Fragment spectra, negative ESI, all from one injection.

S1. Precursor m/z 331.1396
(59.014,1.000)(C2H3O2-) (271.119,0.192)(C13H19O6-) (87.009,0.145)(C3H3O3-) (113.061,0.052)(C6H9O2-) (57.035,0.049)(C3H5O-) (99.045,0.046)(C5H7O2-) (97.066,0.045)(C6H9O-) (143.071,0.044)(C7H11O3-) (331.139,0.043)(C15H23O8- precursor) (73.029,0.040)(C3H5O2-) (139.076,0.037) (183.103,0.035) (87.045,0.031)
Interpretation: Ion formula C15H23O8-; adduct and structure open. Eluted at 4.6 min. CE 30.

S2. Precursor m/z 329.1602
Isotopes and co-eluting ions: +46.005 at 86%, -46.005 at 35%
(59.014,1.000)(C2H3O2-) (329.161,0.814)(C16H25O7- precursor) (143.072,0.371)(C7H11O3-) (87.009,0.333)(C3H3O3-) (113.061,0.206)(C6H9O2-) (176.169,0.204)
Interpretation: Ion formula C16H25O7-; adduct and structure open. Eluted at 4.6 min. CE 30.

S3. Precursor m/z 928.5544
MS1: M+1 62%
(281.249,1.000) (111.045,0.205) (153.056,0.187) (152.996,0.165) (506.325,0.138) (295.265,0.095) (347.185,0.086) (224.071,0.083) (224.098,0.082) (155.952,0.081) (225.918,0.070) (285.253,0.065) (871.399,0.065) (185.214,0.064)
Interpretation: No confident match or formula. Eluted at 4.6 min. CE 30.

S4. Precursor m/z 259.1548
(87.009,1.000)(C3H3O3-) (59.014,0.676)(C2H3O2-) (259.156,0.568)(C13H23O5- precursor) (143.071,0.207)(C7H11O3-) (99.046,0.184)(C5H7O2-) (73.029,0.171)(C3H5O2-) (219.192,0.111)
Interpretation: Ion formula C13H23O5-; adduct and structure open. Eluted at 4.6 min. CE 30.

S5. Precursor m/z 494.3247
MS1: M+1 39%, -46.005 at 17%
(297.280,1.000)(C19H37O2-) (435.151,0.459) (59.014,0.228)(C2H3O2-) (494.329,0.162)(C24H49NO7P- precursor) (61.988,0.088) (196.038,0.080)(C5H11NO5P-) (344.347,0.041) (283.112,0.038) (146.850,0.032)
Interpretation: Lipid: LPE 19:0 (C24H50NO7P, [M-H]-). Eluted at 4.6 min. CE 30.

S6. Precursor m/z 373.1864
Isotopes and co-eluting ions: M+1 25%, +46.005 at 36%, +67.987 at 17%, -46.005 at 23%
(59.014,1.000)(C2H3O2-) (87.008,0.191)(C3H3O3-) (57.035,0.182)(C3H5O-) (303.234,0.153) (101.993,0.149)
Interpretation: Ion formula C18H29O8-; adduct and structure open. Eluted at 4.6 min. CE 30.

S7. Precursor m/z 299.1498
(299.149,1.000)(C15H23O6- precursor) (59.014,0.860)(C2H3O2-) (217.004,0.788) (87.009,0.678)(C3H3O3-) (113.061,0.530)(C6H9O2-) (281.210,0.344) (61.056,0.308)
Interpretation: Ion formula C15H23O6-; adduct and structure open. Another ion of the same compound would help confirm this. Eluted at 4.6 min. CE 30.

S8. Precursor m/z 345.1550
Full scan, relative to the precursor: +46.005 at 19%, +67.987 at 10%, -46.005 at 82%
(59.014,1.000)(C2H3O2-) (345.155,0.435)(C16H25O8- precursor) (87.009,0.414)(C3H3O3-) (97.066,0.193)(C6H9O-) (113.060,0.172)(C6H9O2-) (57.035,0.151)(C3H5O-) (260.855,0.140) (112.867,0.137)
Interpretation: Ion formula C16H25O8-; adduct and structure open. Eluted at 4.6 min. CE 30.

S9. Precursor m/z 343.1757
(59.014,1.000)(C2H3O2-) (57.034,0.288)(C3H5O-) (115.889,0.241)
Interpretation: Ion formula C17H27O7-; adduct and structure open. Eluted at 4.6 min. CE 30.

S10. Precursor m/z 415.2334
(59.014,1.000)(C2H3O2-) (87.009,0.265)(C3H3O3-) (143.072,0.202)(C7H11O3-) (415.236,0.186)(C21H35O8- precursor) (99.045,0.171)(C5H7O2-)
Interpretation: Ion formula C21H35O8-; adduct and structure open. Eluted at 4.6 min. CE 30.

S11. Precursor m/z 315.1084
(59.014,1.000)(C2H3O2-) (91.022,0.856) (87.009,0.498)(C3H3O3-) (255.233,0.381) (93.019,0.315)(C2H5O4-) (127.040,0.173)(C6H7O3-) (97.066,0.172)(C6H9O-) (117.052,0.167) (57.035,0.165)(C3H5O-) (240.950,0.158) (68.959,0.158) (73.030,0.153)(C3H5O2-) (277.741,0.152)
Interpretation: Ion formula C14H19O8-; adduct and structure open. Another ion of the same compound would help confirm this. Eluted at 4.6 min. CE 30.

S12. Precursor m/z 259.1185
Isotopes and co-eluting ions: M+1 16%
(259.119,1.000)(C12H19O6- precursor) (87.009,0.863)(C3H3O3-) (59.014,0.559)(C2H3O2-) (99.045,0.290)(C5H7O2-) (57.035,0.169)(C3H5O-) (197.083,0.159) (127.039,0.152)(C6H7O3-) (111.082,0.143)(C7H11O-) (113.061,0.135)(C6H9O2-) (113.011,0.134) (97.066,0.129)(C6H9O-)
Interpretation: Ion formula C12H19O6-; adduct and structure open. Eluted at 4.6 min. CE 30.

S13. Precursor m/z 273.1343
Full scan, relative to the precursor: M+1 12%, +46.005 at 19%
(273.136,1.000)(C13H21O6- precursor) (59.014,0.815)(C2H3O2-) (213.076,0.748)(C10H13O5-) (87.009,0.512)(C3H3O3-) (169.087,0.293)(C9H13O3-) (206.044,0.188) (183.148,0.172) (102.961,0.171) (195.847,0.163) (185.083,0.163)(C9H13O4-) (103.897,0.162) (57.035,0.162)(C3H5O-) (87.045,0.160)(C4H7O2-) (73.874,0.158)
Interpretation: Ion formula C13H21O6-; adduct and structure open. Eluted at 4.6 min. CE 30.

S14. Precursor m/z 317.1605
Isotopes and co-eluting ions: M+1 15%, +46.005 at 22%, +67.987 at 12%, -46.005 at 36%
(59.014,1.000)(C2H3O2-) (99.045,0.663)(C5H7O2-) (87.009,0.334)(C3H3O3-) (57.035,0.298)(C3H5O-) (317.160,0.258)(C15H25O7- precursor) (73.029,0.155)(C3H5O2-) (279.701,0.149) (281.950,0.141)
Interpretation: Ion formula C15H25O7-; adduct and structure open. Eluted at 4.6 min. CE 30.

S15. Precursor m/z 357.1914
(59.014,1.000)(C2H3O2-) (87.009,0.426)(C3H3O3-) (357.191,0.396)(C18H29O7- precursor) (323.759,0.236) (229.129,0.222) (302.115,0.218) (113.061,0.215)(C6H9O2-) (77.105,0.198)
Interpretation: Ion formula C18H29O7-; adduct and structure open. Eluted at 4.7 min. CE 30.

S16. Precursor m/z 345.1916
(59.014,1.000)(C2H3O2-) (57.035,0.224)(C3H5O-) (87.009,0.221)(C3H3O3-) (113.061,0.203)(C6H9O2-) (304.932,0.146) (309.045,0.142)
Interpretation: Ion formula C17H29O7-; adduct and structure open. Eluted at 4.7 min. CE 30.

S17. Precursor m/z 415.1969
(59.014,1.000)(C2H3O2-) (87.009,0.265)(C3H3O3-) (128.861,0.139) (67.916,0.134)
Interpretation: Ion formula C20H31O9-; adduct and structure open. Eluted at 4.7 min. CE 30.

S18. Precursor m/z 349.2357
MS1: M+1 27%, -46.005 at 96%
(267.233,1.000)(C17H31O2-) (59.014,0.297)(C2H3O2-) (349.240,0.180)(C19H34NaO4- precursor) (259.773,0.087) (158.177,0.077) (122.913,0.077) (91.031,0.074) (90.081,0.072)
Interpretation: Ion formula C19H34NaO4-; adduct and structure open. Another ion of the same compound would help confirm this. Eluted at 4.7 min. CE 30.

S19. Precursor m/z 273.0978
(213.077,1.000)(C10H13O5-) (273.098,0.673)(C12H17O7- precursor) (59.014,0.647)(C2H3O2-) (87.009,0.375)(C3H3O3-) (57.035,0.207)(C3H5O-) (63.951,0.182) (68.972,0.159)
Interpretation: Ion formula C12H17O7-; adduct and structure open. Eluted at 4.7 min. CE 30.

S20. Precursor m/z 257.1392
(257.141,1.000)(C13H21O5- precursor) (87.009,0.673)(C3H3O3-) (153.091,0.556)(C9H13O2-) (57.035,0.386)(C3H5O-) (137.061,0.297)(C8H9O2-) (59.014,0.284)(C2H3O2-) (134.063,0.273) (124.050,0.269) (157.869,0.255)
Interpretation: Ion formula C13H21O5-; adduct and structure open. Eluted at 4.7 min. CE 30.

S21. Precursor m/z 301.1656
(59.014,1.000)(C2H3O2-) (301.166,0.440)(C15H25O6- precursor) (87.009,0.374)(C3H3O3-) (87.045,0.318)(C4H7O2-) (217.240,0.230)
Interpretation: Ion formula C15H25O6-; adduct and structure open. Eluted at 4.7 min. CE 30.

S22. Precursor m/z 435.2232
(255.234,1.000)(C16H31O2-) (59.014,0.546)(C2H3O2-) (61.988,0.386) (97.066,0.330)(C6H9O-) (351.057,0.323) (353.905,0.315) (419.124,0.302) (241.792,0.279)
Interpretation: Ion formula C20H35O10-; adduct and structure open. Another ion of the same compound would help confirm this. Eluted at 4.7 min. CE 30.

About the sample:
MS platform: Thermo Orbitrap ID-X Tribrid
Study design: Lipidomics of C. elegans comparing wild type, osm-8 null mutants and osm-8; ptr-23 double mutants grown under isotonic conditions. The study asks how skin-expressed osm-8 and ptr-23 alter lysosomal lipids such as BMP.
Method: negative mode lipidomics, C18
Run type: pooled QC
This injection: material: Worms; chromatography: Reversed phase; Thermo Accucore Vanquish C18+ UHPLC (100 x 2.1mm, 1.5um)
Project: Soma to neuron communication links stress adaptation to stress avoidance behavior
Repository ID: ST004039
